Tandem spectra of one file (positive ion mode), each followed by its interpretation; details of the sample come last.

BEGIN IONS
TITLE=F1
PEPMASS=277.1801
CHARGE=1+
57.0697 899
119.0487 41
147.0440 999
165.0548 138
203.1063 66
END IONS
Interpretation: Ion formula C17H25O3+; adduct and structure open. Elutes at 11.0 min.
Annotated peaks: 57.0697 = C4H9+; 119.0487 = C8H7O+; 147.0440 = C9H7O2+; 165.0548 = C9H9O3+; 203.1063 = C13H15O2+

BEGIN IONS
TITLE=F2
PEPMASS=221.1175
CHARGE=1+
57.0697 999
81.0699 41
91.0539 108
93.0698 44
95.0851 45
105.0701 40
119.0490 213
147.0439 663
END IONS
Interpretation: Ion formula C13H17O3+; adduct and structure open. Elutes at 11.0 min.
Annotated peaks: 57.0697 = C4H9+; 81.0699 = C6H9+; 91.0539 = C7H7+; 93.0698 = C7H9+; 95.0851 = C7H11+; 105.0701 = C8H9+; 119.0490 = C8H7O+; 147.0439 = C9H7O2+

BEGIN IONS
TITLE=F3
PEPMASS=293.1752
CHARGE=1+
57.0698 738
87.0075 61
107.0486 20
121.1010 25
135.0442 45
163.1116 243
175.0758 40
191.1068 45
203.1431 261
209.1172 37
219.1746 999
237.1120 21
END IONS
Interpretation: C17H25O4+; most likely C17H24O4 as [M+H]+. No structure assigned. Elutes at 11.1 min.
Ranked candidates for C17H24O4 [M+H]+: 3-(3,5-ditert-butyl-4-hydroxyphenyl)-2-oxopropanoic acid, CC(C)(C)c1cc(CC(=O)C(=O)O)cc(C(C)(C)C)c1O 0.48; none of these 0.52
Annotated peaks: 57.0698 = C4H9+; 87.0075 = C3H3O3+; 135.0442 = C8H7O2+; 163.1116 = C11H15O+; 191.1068 = C12H15O2+; 203.1431 = C14H19O+; 219.1746 = C15H23O+

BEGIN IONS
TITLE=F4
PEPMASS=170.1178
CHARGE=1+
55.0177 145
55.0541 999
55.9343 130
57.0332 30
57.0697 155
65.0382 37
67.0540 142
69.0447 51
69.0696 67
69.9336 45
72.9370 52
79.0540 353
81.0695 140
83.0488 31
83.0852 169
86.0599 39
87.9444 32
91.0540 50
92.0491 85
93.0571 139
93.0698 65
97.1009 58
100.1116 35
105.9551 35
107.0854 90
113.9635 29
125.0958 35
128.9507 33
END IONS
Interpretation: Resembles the [M+H-H2O]+ spectrum of Azelaic acid (O=C(O)CCCCCCCC(=O)O, m/z 171.1016); the precursor differs by +HN -O. 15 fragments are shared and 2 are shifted. Ion formula C9H16NO2+. The link is tentative. Elutes at 11.3 min.
Annotated peaks: 55.0177 = C3H3O+; 55.0541 = C4H7+; 57.0332 = C3H5O+; 67.0540 = C5H7+; 69.0696 = C5H9+; 79.0540 = C6H7+; 81.0695 = C6H9+; 83.0488 = C5H7O+; 83.0852 = C6H11+; 86.0599 = C4H8NO+; 91.0540 = C7H7+; 93.0698 = C7H9+; 97.1009 = C7H13+; 100.1116 = C6H14N+; 107.0854 = C8H11+; 125.0958 = C8H13O+

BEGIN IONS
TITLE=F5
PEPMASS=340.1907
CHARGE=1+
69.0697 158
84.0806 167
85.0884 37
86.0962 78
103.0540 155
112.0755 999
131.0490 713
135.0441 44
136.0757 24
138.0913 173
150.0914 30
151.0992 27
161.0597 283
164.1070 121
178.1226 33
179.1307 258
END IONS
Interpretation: Ion formula C21H26NO3+; adduct and structure open. Class: Benzodioxoles. Elutes at 11.5 min.
Annotated peaks: 69.0697 = C5H9+; 84.0806 = C5H10N+; 86.0962 = C5H12N+; 103.0540 = C8H7+; 112.0755 = C6H10NO+; 131.0490 = C9H7O+; 135.0441 = C8H7O2+; 138.0913 = C8H12NO+; 161.0597 = C10H9O2+; 164.1070 = C10H14NO+; 179.1307 = C11H17NO+•

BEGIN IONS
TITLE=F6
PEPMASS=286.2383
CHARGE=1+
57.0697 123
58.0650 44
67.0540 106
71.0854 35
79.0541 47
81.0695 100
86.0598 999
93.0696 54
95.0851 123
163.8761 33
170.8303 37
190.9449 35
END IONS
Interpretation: C16H32NO3+; most likely C16H31NO3 as [M+H]+. No structure assigned. Elutes at 11.5 min.
Annotated peaks: 57.0697 = C4H9+; 58.0650 = C3H8N+; 67.0540 = C5H7+; 79.0541 = C6H7+; 81.0695 = C6H9+; 86.0598 = C4H8NO+; 93.0696 = C7H9+; 95.0851 = C7H11+

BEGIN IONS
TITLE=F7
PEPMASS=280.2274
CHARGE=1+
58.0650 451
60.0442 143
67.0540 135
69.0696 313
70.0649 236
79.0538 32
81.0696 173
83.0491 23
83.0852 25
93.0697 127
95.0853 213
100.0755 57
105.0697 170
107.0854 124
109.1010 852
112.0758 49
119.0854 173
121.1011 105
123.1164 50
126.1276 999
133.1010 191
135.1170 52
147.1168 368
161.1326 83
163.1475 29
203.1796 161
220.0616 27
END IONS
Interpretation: Ion formula probably C17H30NO2+. Elutes at 11.6 min.
Annotated peaks: 58.0650 = C3H8N+; 60.0442 = C2H6NO+; 67.0540 = C5H7+; 69.0696 = C5H9+; 70.0649 = C4H8N+; 81.0696 = C6H9+; 93.0697 = C7H9+; 95.0853 = C7H11+; 100.0755 = C5H10NO+; 105.0697 = C8H9+; 107.0854 = C8H11+; 109.1010 = C8H13+; 112.0758 = C6H10NO+; 119.0854 = C9H11+; 121.1011 = C9H13+; 123.1164 = C9H15+; 126.1276 = C8H16N+; 133.1010 = C10H13+; 135.1170 = C10H15+; 147.1168 = C11H15+; 161.1326 = C12H17+; 203.1796 = C15H23+

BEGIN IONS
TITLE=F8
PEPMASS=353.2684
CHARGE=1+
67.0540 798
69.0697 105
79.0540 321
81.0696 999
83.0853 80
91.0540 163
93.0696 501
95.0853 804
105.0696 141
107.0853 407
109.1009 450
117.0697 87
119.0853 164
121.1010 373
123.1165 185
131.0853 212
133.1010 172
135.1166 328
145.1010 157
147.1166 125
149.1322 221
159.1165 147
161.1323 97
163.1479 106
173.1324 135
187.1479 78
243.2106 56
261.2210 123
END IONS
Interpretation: Lipid MG 18:3 (C21H36O4, [M+H]+); chains and positions are not fixed. Elutes at 11.6 min.
Annotated peaks: 67.0540 = C5H7+; 69.0697 = C5H9+; 79.0540 = C6H7+; 81.0696 = C6H9+; 83.0853 = C6H11+; 91.0540 = C7H7+; 93.0696 = C7H9+; 95.0853 = C7H11+; 105.0696 = C8H9+; 107.0853 = C8H11+; 109.1009 = C8H13+; 117.0697 = C9H9+; 119.0853 = C9H11+; 121.1010 = C9H13+; 123.1165 = C9H15+; 131.0853 = C10H11+; 133.1010 = C10H13+; 135.1166 = C10H15+; 145.1010 = C11H13+; 147.1166 = C11H15+; 149.1322 = C11H17+; 159.1165 = C12H15+; 161.1323 = C12H17+; 163.1479 = C12H19+; 173.1324 = C13H17+; 187.1479 = C14H19+; 243.2106 = C18H27+; 261.2210 = C18H29O+

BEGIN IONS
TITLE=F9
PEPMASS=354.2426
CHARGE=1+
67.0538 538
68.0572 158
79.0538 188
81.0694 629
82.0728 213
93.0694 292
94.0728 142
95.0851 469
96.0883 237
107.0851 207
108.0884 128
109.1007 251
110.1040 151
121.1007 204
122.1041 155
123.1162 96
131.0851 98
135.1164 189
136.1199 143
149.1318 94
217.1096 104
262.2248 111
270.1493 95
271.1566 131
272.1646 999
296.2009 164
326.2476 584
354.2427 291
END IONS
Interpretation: Ion formula probably C23H32NO2+. Elutes at 11.6 min.
Annotated peaks: 67.0538 = C5H7+; 79.0538 = C6H7+; 81.0694 = C6H9+; 93.0694 = C7H9+; 95.0851 = C7H11+; 107.0851 = C8H11+; 109.1007 = C8H13+; 121.1007 = C9H13+; 123.1162 = C9H15+; 131.0851 = C10H11+; 135.1164 = C10H15+; 149.1318 = C11H17+; 217.1096 = C13H15NO2+•; 270.1493 = C17H20NO2+; 271.1566 = C17H21NO2+•; 272.1646 = C17H22NO2+; 296.2009 = C20H26NO+; 326.2476 = C22H32NO+; 354.2427 = C23H32NO2+ (precursor)

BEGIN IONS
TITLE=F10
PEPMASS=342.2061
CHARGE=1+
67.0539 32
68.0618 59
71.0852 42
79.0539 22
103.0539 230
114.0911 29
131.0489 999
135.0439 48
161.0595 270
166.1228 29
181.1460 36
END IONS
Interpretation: Ion formula C21H28NO3+; adduct and structure open. Class: Benzodioxoles. Elutes at 11.6 min.
Annotated peaks: 71.0852 = C5H11+; 103.0539 = C8H7+; 131.0489 = C9H7O+; 135.0439 = C8H7O2+; 161.0595 = C10H9O2+

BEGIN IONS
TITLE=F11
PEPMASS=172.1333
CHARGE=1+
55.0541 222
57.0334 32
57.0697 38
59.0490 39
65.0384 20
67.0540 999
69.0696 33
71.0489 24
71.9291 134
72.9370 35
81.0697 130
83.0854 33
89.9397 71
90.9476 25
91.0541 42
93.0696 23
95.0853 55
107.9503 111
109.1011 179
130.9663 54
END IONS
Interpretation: Ion formula C9H18NO2+; adduct and structure open. May be an in-source fragment. Elutes at 11.6 min.
Annotated peaks: 55.0541 = C4H7+; 67.0540 = C5H7+; 81.0697 = C6H9+; 91.0541 = C7H7+; 95.0853 = C7H11+; 109.1011 = C8H13+

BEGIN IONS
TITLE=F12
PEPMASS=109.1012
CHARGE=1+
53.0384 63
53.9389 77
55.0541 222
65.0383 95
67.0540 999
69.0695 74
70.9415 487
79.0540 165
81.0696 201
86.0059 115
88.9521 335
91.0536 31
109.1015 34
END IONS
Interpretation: Ion formula C8H13+; adduct and structure open. Elutes at 11.6 min.
Annotated peaks: 53.0384 = C4H5+; 55.0541 = C4H7+; 65.0383 = C5H5+; 67.0540 = C5H7+; 69.0695 = C5H9+; 79.0540 = C6H7+; 81.0696 = C6H9+; 109.1015 = C8H13+ (precursor)

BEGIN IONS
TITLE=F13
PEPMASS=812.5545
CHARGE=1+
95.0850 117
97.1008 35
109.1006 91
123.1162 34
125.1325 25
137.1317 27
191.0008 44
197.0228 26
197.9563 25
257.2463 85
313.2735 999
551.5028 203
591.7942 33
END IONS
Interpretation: SQDG 16:0_16:0, C41H78O12S, [M+NH4]+; sulfoquinovosyldiacylglycerol by its class-specific fragments. Elutes at 11.7 min.
Annotated peaks: 95.0850 = C7H11+; 109.1006 = C8H13+; 191.0008 = C6H7O5S+; 257.2463 = C16H33O2+; 313.2735 = C19H37O3+; 551.5028 = C35H67O4+

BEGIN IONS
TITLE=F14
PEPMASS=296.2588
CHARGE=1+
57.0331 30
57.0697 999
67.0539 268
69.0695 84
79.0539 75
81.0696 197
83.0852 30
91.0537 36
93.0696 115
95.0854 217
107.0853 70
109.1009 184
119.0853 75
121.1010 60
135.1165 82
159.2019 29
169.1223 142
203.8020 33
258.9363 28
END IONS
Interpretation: Ion formula C18H34NO2+; adduct and structure open. Elutes at 11.7 min.
Annotated peaks: 57.0697 = C4H9+; 67.0539 = C5H7+; 69.0695 = C5H9+; 79.0539 = C6H7+; 81.0696 = C6H9+; 93.0696 = C7H9+; 95.0854 = C7H11+; 107.0853 = C8H11+; 109.1009 = C8H13+; 119.0853 = C9H11+; 121.1010 = C9H13+; 135.1165 = C10H15+; 169.1223 = C10H17O2+

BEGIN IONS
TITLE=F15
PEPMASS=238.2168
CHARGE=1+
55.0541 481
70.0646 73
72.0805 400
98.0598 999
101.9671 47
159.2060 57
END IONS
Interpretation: Ion formula C15H28NO+; adduct and structure open. Elutes at 11.7 min.
Annotated peaks: 55.0541 = C4H7+; 70.0646 = C4H8N+; 72.0805 = C4H10N+; 98.0598 = C5H8NO+

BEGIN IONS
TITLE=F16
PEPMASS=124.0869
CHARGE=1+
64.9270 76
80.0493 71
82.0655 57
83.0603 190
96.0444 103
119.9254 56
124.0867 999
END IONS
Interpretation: Ion formula C6H10N3+; adduct and structure open. Elutes at 11.7 min.
Annotated peaks: 80.0493 = C5H6N+; 82.0655 = C5H8N+; 83.0603 = C4H7N2+; 124.0867 = C6H10N3+ (precursor)

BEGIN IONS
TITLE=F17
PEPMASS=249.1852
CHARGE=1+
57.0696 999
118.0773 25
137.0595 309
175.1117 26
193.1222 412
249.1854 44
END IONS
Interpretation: Ion formula C16H25O2+; adduct and structure open. Elutes at 11.8 min.
Annotated peaks: 57.0696 = C4H9+; 137.0595 = C8H9O2+; 193.1222 = C12H17O2+; 249.1854 = C16H25O2+ (precursor)

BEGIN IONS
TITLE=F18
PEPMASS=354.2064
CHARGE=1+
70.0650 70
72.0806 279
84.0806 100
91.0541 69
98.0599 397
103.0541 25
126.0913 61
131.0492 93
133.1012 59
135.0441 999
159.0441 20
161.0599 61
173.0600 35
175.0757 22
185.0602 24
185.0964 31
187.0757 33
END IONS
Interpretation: Ion formula C22H28NO3+; adduct and structure open. Class: Benzodioxoles. Elutes at 12.0 min.
Annotated peaks: 70.0650 = C4H8N+; 72.0806 = C4H10N+; 84.0806 = C5H10N+; 91.0541 = C7H7+; 98.0599 = C5H8NO+; 126.0913 = C7H12NO+; 131.0492 = C9H7O+; 133.1012 = C10H13+; 135.0441 = C8H7O2+; 161.0599 = C10H9O2+

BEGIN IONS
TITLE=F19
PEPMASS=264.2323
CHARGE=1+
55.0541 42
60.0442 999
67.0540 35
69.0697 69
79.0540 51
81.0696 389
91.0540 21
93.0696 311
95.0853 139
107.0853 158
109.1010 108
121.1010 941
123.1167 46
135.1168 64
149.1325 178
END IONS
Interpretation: Ion formula C17H30NO+; adduct and structure open. Class: Prenol lipids. Elutes at 12.1 min.
Annotated peaks: 55.0541 = C4H7+; 60.0442 = C2H6NO+; 69.0697 = C5H9+; 79.0540 = C6H7+; 81.0696 = C6H9+; 93.0696 = C7H9+; 95.0853 = C7H11+; 107.0853 = C8H11+; 109.1010 = C8H13+; 121.1010 = C9H13+; 123.1167 = C9H15+; 135.1168 = C10H15+; 149.1325 = C11H17+

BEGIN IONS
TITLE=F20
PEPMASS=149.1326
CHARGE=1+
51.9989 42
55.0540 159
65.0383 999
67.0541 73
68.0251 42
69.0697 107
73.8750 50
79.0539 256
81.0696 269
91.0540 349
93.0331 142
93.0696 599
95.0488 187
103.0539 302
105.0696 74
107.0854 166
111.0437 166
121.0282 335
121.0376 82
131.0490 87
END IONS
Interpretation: Ion formula C11H17+; adduct and structure open. Elutes at 12.1 min.
Annotated peaks: 55.0540 = C4H7+; 65.0383 = C5H5+; 67.0541 = C5H7+; 69.0697 = C5H9+; 79.0539 = C6H7+; 81.0696 = C6H9+; 91.0540 = C7H7+; 93.0696 = C7H9+; 105.0696 = C8H9+; 107.0854 = C8H11+

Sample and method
Organism or sample type: Piper
Mass spectrometer: Orbitrap ID-X
Preparation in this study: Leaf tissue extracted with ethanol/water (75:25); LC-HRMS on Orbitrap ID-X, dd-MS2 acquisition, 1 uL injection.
Extract: ethanol/water 75:25
Method: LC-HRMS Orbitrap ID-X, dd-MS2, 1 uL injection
Material: leaf
Dataset: Piper Plants LC-HRMS Screening
